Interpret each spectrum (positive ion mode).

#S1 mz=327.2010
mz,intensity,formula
327.201,100,C14H31O8+ precursor
133.085,96,
89.059,95,C4H9O2+
177.111,34,
134.090,7,
239.148,7,C10H23O6+ (C4H8O2 lost)
221.138,7,C10H21O5+ (C4H10O3 lost)
283.174,7,C12H27O7+ (C2H4O lost)
90.063,3,
195.123,3,
178.115,3,
107.070,2,
87.043,2,
131.071,2,
284.180,1,
222.140,1,
240.150,1,
265.162,1,
91.074,1,
Which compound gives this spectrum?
The ion is C14H31O8+. Likely class: Organooxygen compounds. Confidence 1.00. Observed at 2.3 min.

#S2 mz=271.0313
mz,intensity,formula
156.011,100,C6H6NO2S+ (C3H5N3S lost)
271.031,48,C9H11N4O2S2+ precursor
108.044,18,C6H6NO+ (C3H5N3OS2 lost)
92.048,13,C6H6N+ (C3H5N3O2S2 lost)
116.027,6,C3H6N3S+ (C6H5NO2S lost)
157.015,5,
93.053,2,
158.010,2,C6H8NS2+ (C3H3N3O2 lost)
120.056,1,
109.049,1,
110.059,1,
269.168,1,
Which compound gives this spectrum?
sulfamethizole, C9H10N4O2S2, [M+H]+, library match (level 2). SMILES Cc1nnc(NS(=O)(=O)c2ccc(N)cc2)s1. Observed at 2.5 min.

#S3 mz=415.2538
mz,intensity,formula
415.254,100,C18H39O10+ precursor
133.086,98,
89.060,87,C4H9O2+
177.112,48,
221.138,15,C10H21O5+ (C8H18O5 lost)
371.226,6,C16H35O9+ (C2H4O lost)
327.202,6,C14H31O8+ (C4H8O2 lost)
134.089,5,
87.044,5,C4H7O2+
265.163,4,C12H25O6+ (C6H14O4 lost)
283.176,4,C12H27O7+ (C6H12O3 lost)
90.063,4,
178.116,3,
131.070,3,C6H11O3+
239.151,3,
175.095,2,C8H15O4+
309.190,2,C14H29O7+ (C4H10O3 lost)
107.070,1,C4H11O3+
397.241,1,C18H37O9+ (H2O lost)
91.074,1,
195.122,1,C8H19O5+
135.100,1,
Best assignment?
[M+H]+ of Nonaethylene glycol (C18H38O10); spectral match. O(CCOCCO)CCOCCOCCOCCOCCOCCOCCO. Observed at 2.6 min.

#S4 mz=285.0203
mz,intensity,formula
156.011,100,C6H6NO2S+ (C4H4ClN3 lost)
285.021,41,C10H10ClN4O2S+ precursor
108.044,18,C6H6NO+ (C4H4ClN3OS lost)
92.048,11,
157.013,7,
130.017,6,C4H5ClN3+ (C6H5NO2S lost)
219.044,2,
110.058,2,
93.057,2,
87.077,2,
133.082,1,
170.075,1,
248.048,1,
120.051,1,
156.970,1,
135.114,1,
251.079,1,
109.037,1,
249.095,1,
267.100,1,
177.109,1,
207.138,1,
What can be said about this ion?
Level 2: Sulfachloropyridazine | C10H9ClN4O2S | [M+H]+ | c1(S(=O)(=O)Nc2ccc(Cl)nn2)ccc(N)cc1 Ambiguous: Sulfaclozine (Nc1ccc(S(=O)(=O)Nc2cncc(Cl)n2)cc1) fits too. Observed at 2.8 min.

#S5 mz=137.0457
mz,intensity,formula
137.045,100,C5H5N4O+ precursor
119.035,23,C5H3N4+ (H2O lost)
113.033,13,
79.020,5,
Annotation?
Ion C5H5N4O+, likely [M+H]+ of C5H4N4O; structure open. Confidence 0.92. Observed at 0.5 min.
Ranked candidates for C5H4N4O [M+H]+: N-(1-cyanoimidazol-4-yl)formamide, N#Cn1cnc(NC=O)c1 (0.28); 2-Hydroxypurine, O=c1ncc2[nH]cnc2[nH]1 (0.11); 9-hydroxypurine, On1cnc2cncnc21 (0.10); Allopurinol, Oc1ncnc2n[nH]cc12 (0.08); Hypoxanthine, Oc1ncnc2nc[nH]c12 (0.04); not listed (0.39)

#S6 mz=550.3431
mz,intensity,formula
133.085,100,
89.060,86,C4H9O2+
547.334,71,
177.111,46,
548.336,33,
221.138,18,C10H21O5+
134.091,11,
90.063,7,
309.193,7,
550.343,6,
175.096,5,C8H15O4+
265.164,5,C12H25O6+
353.220,5,
459.282,5,
327.199,5,C14H31O8+
103.039,4,C4H7O3+
219.126,4,
531.263,4,
495.240,4,
87.042,4,
503.309,4,
178.115,4,
Which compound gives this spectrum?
Ion C23H52NO13+, likely [M+NH4]+ of C23H48O13; structure open. Likely class: Organooxygen compounds. Confidence 0.99. Observed at 2.8 min.
Ranked candidates for C23H48O13 [M+NH4]+: OCCOCCOCCOCCOCCOCCOCCOCCOCCOCCOCCOCO (in silico) (0.06); OCCOCCOCCOCCOCCOCCOCCOCCOCCOCCOCC(O)CO (in silico) (0.05); not listed (0.89)

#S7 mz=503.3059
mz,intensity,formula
503.306,100,C22H47O12+ precursor
133.085,93,
89.059,70,C4H9O2+
177.112,54,
221.138,19,C10H21O5+
265.164,8,C12H25O6+
134.089,6,
309.189,6,
459.276,5,
415.255,5,
87.044,5,C4H7O2+
175.096,4,C8H15O4+
131.070,4,C6H11O3+
327.203,4,
178.114,4,
371.228,3,
283.173,3,C12H27O7+
353.215,3,
90.063,3,
222.143,3,
107.070,2,C4H11O3+
239.147,2,
What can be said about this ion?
[M+H]+, C22H46O12, OCCOCCOCCOCCOCCOCCOCCOCCOCCOCCOCCO, undecaethylene glycol [level 2]. (Organic oxygen compounds / Organooxygen compounds). Observed at 2.8 min.

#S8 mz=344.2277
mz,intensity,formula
327.201,100,C14H31O8+ (NH3 lost)
89.060,37,C4H9O2+
133.085,31,
328.204,14,
177.111,13,
344.226,6,C14H34NO8+ precursor
221.137,3,
239.148,3,
283.174,2,
134.089,2,
90.063,2,
87.043,1,
329.205,1,
Annotation?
C14H30O8, seen as [M+NH4]+; assigned to heptaethylene glycol, OCCOCCOCCOCCOCCOCCOCCO. Likely class: Organooxygen compounds. Confidence 0.97. Observed at 2.3 min.
Ranked candidates for C14H30O8 [M+NH4]+: heptaethylene glycol, OCCOCCOCCOCCOCCOCCOCCO (0.97); not listed (0.03)

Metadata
Sample origin: Homo sapiens
Instrument: maXis
Study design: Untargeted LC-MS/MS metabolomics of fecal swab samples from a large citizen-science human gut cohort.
Clinical group: healthy
Extract: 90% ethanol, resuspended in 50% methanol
Material: feces
Data set: AmericanGut3K dataset
Repository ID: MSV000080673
